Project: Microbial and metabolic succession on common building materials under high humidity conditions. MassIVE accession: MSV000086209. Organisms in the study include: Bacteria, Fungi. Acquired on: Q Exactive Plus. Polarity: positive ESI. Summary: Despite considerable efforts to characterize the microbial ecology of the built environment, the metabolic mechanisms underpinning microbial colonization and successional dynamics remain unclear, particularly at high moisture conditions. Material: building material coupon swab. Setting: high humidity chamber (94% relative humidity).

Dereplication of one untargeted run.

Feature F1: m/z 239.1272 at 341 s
strong (>30%): 59.0497 [C3H7O+] 105.0336 [C7H5O+] 163.0749 [C10H11O2+ (C3H8O2 lost)]
medium (5-30%): 91.0547 [C7H7+] 103.0756 [C5H11O2+] 149.0229
weak (<5%): 89.0601 [C4H9O2+] 95.0857 [C7H11+] 149.0600 152.0264
-> Ion C13H19O4+, likely [M+H]+ of C13H18O4; structure open.
Possible structures for C13H18O4 [M+H]+ (probability): 2-[2-(2-methoxyethoxy)ethoxy]-1-phenylethanone, COCCOCCOCC(=O)c1ccccc1 0.14; 1-(2-hydroxypropoxy)propan-2-yl benzoate, CC(O)COCC(C)OC(=O)c1ccccc1 0.09; other 0.77

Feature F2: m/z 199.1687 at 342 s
strong (>30%): 69.0705 [C5H9+] 111.1170 [C8H15+ (C4H8O2 lost)]
medium (5-30%): 55.0548 [C4H7+] 74.0970 83.0861 [C6H11+] 96.9612 114.9718
weak (<5%): 106.9921 128.9506 135.9453
-> Ion C12H23O2+, likely [M+H]+ of C12H22O2; structure open.

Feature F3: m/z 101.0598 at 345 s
strong (>30%): 55.0550 [C4H7+ (CH2O2 lost)] 83.0496 [C5H7O+ (H2O lost)] 101.0600 [precursor]
medium (5-30%): 56.9654 59.0499 [C3H7O+ (C2H2O lost)] 74.0607 74.0971 79.0184
weak (<5%): 57.0342 88.0233
-> Ion C5H9O2+, likely [M+H]+ of C5H8O2; structure open.
Possible structures for C5H8O2 [M+H]+ (probability): Acetylacetone, CC(=O)CC(C)=O 0.35; 4-Oxopentanal, CC(=O)CCC=O 0.10; Glutaraldehyde, O=CCCCC=O 0.09; other 0.46

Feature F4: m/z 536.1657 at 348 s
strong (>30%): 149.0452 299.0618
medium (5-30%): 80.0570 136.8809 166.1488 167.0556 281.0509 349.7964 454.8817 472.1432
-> Unknown.

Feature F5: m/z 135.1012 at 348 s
strong (>30%): 73.0654 [C4H9O+ (C2H6O2 lost)]
medium (5-30%): 59.0499 [C3H7O+ (C3H8O2 lost)] 89.0601 [C4H9O2+ (C2H6O lost)]
weak (<5%): 69.0340 72.9377 88.9527 95.0494 107.0496 107.0857 117.0911
-> Ion formula C6H15O3+; adduct and structure open.

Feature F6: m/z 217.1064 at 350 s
strong (>30%): 69.0705 [C5H9+] 111.0442 [C6H7O2+] 111.1170 [C8H15+] 155.0701 [C8H11O3+ (C2H6O2 lost)] 173.0806 [C8H13O4+ (C2H4O lost)] 217.1057 [precursor]
medium (5-30%): 83.0496 [C5H7O+] 89.0602 [C4H9O2+] 129.0703 176.9850
-> Ion C10H17O5+, likely [M+H]+ of C10H16O5; structure open.
Possible structures (probability): Lactone G (AA-DEG), O=C1CCCCC(=O)OCCOCCO1 as [M+H]+ 0.30; bis(2-hydroxyethyl) hexanedioate, O=C(CCCCC(=O)OCCO)OCCO as [M+H-H2O]+ 0.10; 6-[2-(2-hydroxyethoxy)ethoxy]-6-oxohexanoic acid, O=C(O)CCCCC(=O)OCCOCCO as [M+H-H2O]+ 0.03; other 0.57

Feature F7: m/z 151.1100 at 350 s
strong (>30%): 59.0499 [C3H7O+ (C7H8 lost)] 73.0653 [C4H9O+ (C6H6 lost)] 89.0601 93.0702 [C7H9+ (C3H6O lost)] 107.0858 [C8H11+ (C2H4O lost)] 135.1013 151.1120 [precursor]
medium (5-30%): 109.0650 [C7H9O+ (C3H6 lost)] 117.0911 133.1010 [C10H13+ (H2O lost)]
-> Ion formula C10H15O+; adduct and structure open.

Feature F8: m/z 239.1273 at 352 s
strong (>30%): 59.0499 [C3H7O+] 105.0337 [C7H5O+] 163.0750 [C10H11O2+ (C3H8O2 lost)]
medium (5-30%): 103.0758 [C5H11O2+] 106.0368
weak (<5%): 89.0600 [C4H9O2+] 91.0544 [C7H7+] 119.0861 [C9H11+] 164.0797 195.1212
-> Ion C13H19O4+, likely [M+H]+ of C13H18O4; structure open.
Possible structures for C13H18O4 [M+H]+ (probability): 2-[2-(2-methoxyethoxy)ethoxy]-1-phenylethanone, COCCOCCOCC(=O)c1ccccc1 0.14; 1-(2-hydroxypropoxy)propan-2-yl benzoate, CC(O)COCC(C)OC(=O)c1ccccc1 0.09; other 0.77

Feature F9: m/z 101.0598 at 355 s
strong (>30%): 55.0550 [C4H7+ (CH2O2 lost)] 59.0498 [C3H7O+ (C2H2O lost)] 83.0496 [C5H7O+ (H2O lost)] 101.0599 [precursor]
medium (5-30%): 56.9655 74.0606 85.0288 [C4H5O2+ (CH4 lost)]
weak (<5%): 53.0392 [C4H5+ (CH4O2 lost)] 58.0658 74.0970
-> Ion C5H9O2+, likely [M+H]+ of C5H8O2; structure open.
Possible structures for C5H8O2 [M+H]+ (probability): Acetylacetone, CC(=O)CC(C)=O 0.35; 4-Oxopentanal, CC(=O)CCC=O 0.10; Glutaraldehyde, O=CCCCC=O 0.09; other 0.46

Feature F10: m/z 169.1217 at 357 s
strong (>30%): 81.0703 [C6H9+ (C4H8O2 lost)] 93.0702 [C7H9+ (C3H8O2 lost)] 107.0856 [C8H11+ (C2H6O2 lost)] 109.0648 [C7H9O+ (C3H8O lost)] 109.1013 [C8H13+ (C2H4O2 lost)] 123.1168 [C9H15+ (CH2O2 lost)] 133.1011 [C10H13+ (2 H2O lost)] 151.1111 [C10H15O+ (H2O lost)]
medium (5-30%): 95.0857 [C7H11+ (C3H6O2 lost)] 111.0805 [C7H11O+ (C3H6O lost)]
-> Ion C10H17O2+, likely [M+H]+ of C10H16O2; structure open.

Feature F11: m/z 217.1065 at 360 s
strong (>30%): 69.0704 [C5H9+] 111.0442 [C6H7O2+] 111.1169 [C8H15+] 155.0699 [C8H11O3+ (C2H6O2 lost)] 173.0804 [C8H13O4+ (C2H4O lost)] 217.1055 [precursor]
medium (5-30%): 83.0495 [C5H7O+] 89.0601 [C4H9O2+] 129.0700 176.9845
-> Ion C10H17O5+, likely [M+H]+ of C10H16O5; structure open.
Possible structures (probability): Lactone G (AA-DEG), O=C1CCCCC(=O)OCCOCCO1 as [M+H]+ 0.30; bis(2-hydroxyethyl) hexanedioate, O=C(CCCCC(=O)OCCO)OCCO as [M+H-H2O]+ 0.10; 6-[2-(2-hydroxyethoxy)ethoxy]-6-oxohexanoic acid, O=C(O)CCCCC(=O)OCCOCCO as [M+H-H2O]+ 0.03; other 0.57

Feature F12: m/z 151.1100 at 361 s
strong (>30%): 59.0498 [C3H7O+ (C7H8 lost)] 73.0653 [C4H9O+ (C6H6 lost)] 89.0600 93.0701 [C7H9+ (C3H6O lost)] 107.0856 [C8H11+ (C2H4O lost)] 135.1014
medium (5-30%): 105.0698 [C8H9+ (C2H6O lost)] 109.0647 [C7H9O+ (C3H6 lost)] 133.1009 [C10H13+ (H2O lost)] 151.1112 [precursor]
-> Ion formula C10H15O+; adduct and structure open.

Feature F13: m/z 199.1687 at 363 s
strong (>30%): 69.0704 [C5H9+] 111.1169 [C8H15+ (C4H8O2 lost)]
medium (5-30%): 74.0969 83.0862 [C6H11+] 128.9506
weak (<5%): 55.0548 [C4H7+] 57.0705 [C4H9+] 67.0548 [C5H7+] 100.0761 106.9922
-> Ion C12H23O2+, likely [M+H]+ of C12H22O2; structure open.

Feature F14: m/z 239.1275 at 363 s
strong (>30%): 59.0499 [C3H7O+] 105.0338 [C7H5O+] 163.0750 [C10H11O2+ (C3H8O2 lost)]
medium (5-30%): 91.0546 [C7H7+] 103.0756 [C5H11O2+]
weak (<5%): 89.0596 [C4H9O2+] 95.0856 [C7H11+] 113.9313 149.0242 200.9741
-> Ion C13H19O4+, likely [M+H]+ of C13H18O4; structure open.
Possible structures for C13H18O4 [M+H]+ (probability): 2-[2-(2-methoxyethoxy)ethoxy]-1-phenylethanone, COCCOCCOCC(=O)c1ccccc1 0.14; 1-(2-hydroxypropoxy)propan-2-yl benzoate, CC(O)COCC(C)OC(=O)c1ccccc1 0.09; other 0.77

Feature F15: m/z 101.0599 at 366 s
strong (>30%): 55.0550 [C4H7+ (CH2O2 lost)] 83.0496 [C5H7O+ (H2O lost)] 101.0599 [precursor]
medium (5-30%): 56.9655 59.0498 [C3H7O+ (C2H2O lost)] 74.0970
weak (<5%): 53.0393 [C4H5+ (CH4O2 lost)] 73.0655 74.0607 79.0185
-> Ion C5H9O2+, likely [M+H]+ of C5H8O2; structure open.
Possible structures for C5H8O2 [M+H]+ (probability): Acetylacetone, CC(=O)CC(C)=O 0.35; 4-Oxopentanal, CC(=O)CCC=O 0.10; Glutaraldehyde, O=CCCCC=O 0.09; other 0.46

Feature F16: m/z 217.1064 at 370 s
strong (>30%): 69.0705 [C5H9+] 111.0443 [C6H7O2+] 111.1169 [C8H15+] 155.0699 [C8H11O3+ (C2H6O2 lost)] 173.0808 [C8H13O4+ (C2H4O lost)] 217.1059 [precursor]
medium (5-30%): 83.0496 [C5H7O+] 89.0600 [C4H9O2+] 129.0699 176.9844
-> Ion C10H17O5+, likely [M+H]+ of C10H16O5; structure open.
Possible structures (probability): Lactone G (AA-DEG), O=C1CCCCC(=O)OCCOCCO1 as [M+H]+ 0.30; bis(2-hydroxyethyl) hexanedioate, O=C(CCCCC(=O)OCCO)OCCO as [M+H-H2O]+ 0.10; 6-[2-(2-hydroxyethoxy)ethoxy]-6-oxohexanoic acid, O=C(O)CCCCC(=O)OCCOCCO as [M+H-H2O]+ 0.03; other 0.57

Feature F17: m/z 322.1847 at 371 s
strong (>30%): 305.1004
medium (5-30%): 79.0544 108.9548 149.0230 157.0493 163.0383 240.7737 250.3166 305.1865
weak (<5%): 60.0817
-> Not annotated.

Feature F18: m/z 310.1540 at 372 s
strong (>30%): 196.0756 [C13H10NO+] 221.1073 [C15H13N2+ (C3H7NO2 lost)] 222.1148 [C15H14N2+•] 266.1281 [C16H16N3O+ (C2H4O lost)] 310.1554 [precursor]
medium (5-30%): 101.0603 [C5H9O2+] 135.9058 194.0598 [C13H8NO+] 223.1229 [C15H15N2+ (C3H5NO2 lost)] 249.1010
-> Ion formula C18H20N3O2+; adduct and structure open.

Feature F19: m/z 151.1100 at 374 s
strong (>30%): 59.0499 [C3H7O+ (C7H8 lost)] 73.0653 [C4H9O+ (C6H6 lost)] 89.0601 93.0702 [C7H9+ (C3H6O lost)] 107.0857 [C8H11+ (C2H4O lost)] 135.1013
medium (5-30%): 105.0702 [C8H9+ (C2H6O lost)] 109.0649 [C7H9O+ (C3H6 lost)] 133.1010 [C10H13+ (H2O lost)] 151.1116 [precursor]
-> Ion formula C10H15O+; adduct and structure open.

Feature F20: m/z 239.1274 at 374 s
strong (>30%): 105.0335 [C7H5O+] 163.0747 [C10H11O2+ (C3H8O2 lost)]
medium (5-30%): 59.0498 [C3H7O+] 103.0754 [C5H11O2+] 149.0586
weak (<5%): 89.0595 91.0546 95.0861 104.9524 149.0233
-> Ion C13H19O4+, likely [M+H]+ of C13H18O4; structure open.
Possible structures for C13H18O4 [M+H]+ (probability): 2-[2-(2-methoxyethoxy)ethoxy]-1-phenylethanone, COCCOCCOCC(=O)c1ccccc1 0.14; 1-(2-hydroxypropoxy)propan-2-yl benzoate, CC(O)COCC(C)OC(=O)c1ccccc1 0.09; other 0.77
